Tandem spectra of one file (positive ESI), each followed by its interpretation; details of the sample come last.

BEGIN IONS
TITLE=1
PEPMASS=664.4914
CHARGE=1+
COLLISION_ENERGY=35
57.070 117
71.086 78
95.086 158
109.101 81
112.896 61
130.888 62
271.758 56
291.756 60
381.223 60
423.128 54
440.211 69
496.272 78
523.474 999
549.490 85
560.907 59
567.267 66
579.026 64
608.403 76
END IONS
Level 3: PE 30:0 | C35H70NO8P | [M+H]+. RT = 4.3 min.
Peak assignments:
- 57.070: C4H9+
- 71.086: C5H11+
- 95.086: C7H11+
- 109.101: C8H13+
- 523.474: C33H63O4+

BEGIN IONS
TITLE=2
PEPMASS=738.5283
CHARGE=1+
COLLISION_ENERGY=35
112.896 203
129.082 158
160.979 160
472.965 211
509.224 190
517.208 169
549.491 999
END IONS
Level 3: PG 32:1 | C38H73O10P | [M+NH4]+. RT = 4.3 min.
Peak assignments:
- 549.491: C35H65O4+

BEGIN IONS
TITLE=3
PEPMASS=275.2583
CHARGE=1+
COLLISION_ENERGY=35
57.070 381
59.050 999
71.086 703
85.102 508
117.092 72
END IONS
Likely formula C16H34O3 ([M+H]+, ion C16H35O3+). (p = 0.99). RT = 4.3 min.
Structure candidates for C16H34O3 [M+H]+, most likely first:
- 1-(1-decoxypropan-2-yloxy)propan-2-ol, CCCCCCCCCCOCC(C)OCC(C)O 0.11
- CC(C)CCCC(C)CCOCC(C)OCC(C)O (in silico) 0.08
- something else 0.81
Peak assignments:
- 57.070: C4H9+
- 59.050: C3H7O+
- 71.086: C5H11+
- 85.102: C6H13+
- 117.092: C6H13O2+

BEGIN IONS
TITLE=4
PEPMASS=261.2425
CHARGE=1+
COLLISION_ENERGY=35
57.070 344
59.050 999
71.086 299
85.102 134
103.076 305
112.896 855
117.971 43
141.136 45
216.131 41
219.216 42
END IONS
Likely formula C15H32O3 ([M+H]+, ion C15H33O3+). (p = 0.96). RT = 4.3 min.
Structure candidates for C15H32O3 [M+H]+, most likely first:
- 1-[2-(2-methoxyethoxy)ethoxy]decane, CCCCCCCCCCOCCOCCOC 0.45
- something else 0.55
Peak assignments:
- 57.070: C4H9+
- 59.050: C3H7O+
- 71.086: C5H11+
- 85.102: C6H13+
- 103.076: C5H11O2+

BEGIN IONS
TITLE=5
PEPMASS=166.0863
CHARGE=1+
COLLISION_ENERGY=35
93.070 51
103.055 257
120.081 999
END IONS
Level 2: Phenylalanine | C9H11NO2 | [M+H]+ | NC(Cc1ccccc1)C(=O)O. RT = 4.3 min.
Peak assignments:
- 93.070: C7H9+ (C2H3NO2 lost)
- 103.055: C8H7+ (CH5NO2 lost)
- 120.081: C8H10N+ (CH2O2 lost)

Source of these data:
Source: Vibrio cholerae
MS platform: Thermo Fusion Orbitrap
Material: bacterial cells
Strain: N16961 background
Method: hilic pos
Sample: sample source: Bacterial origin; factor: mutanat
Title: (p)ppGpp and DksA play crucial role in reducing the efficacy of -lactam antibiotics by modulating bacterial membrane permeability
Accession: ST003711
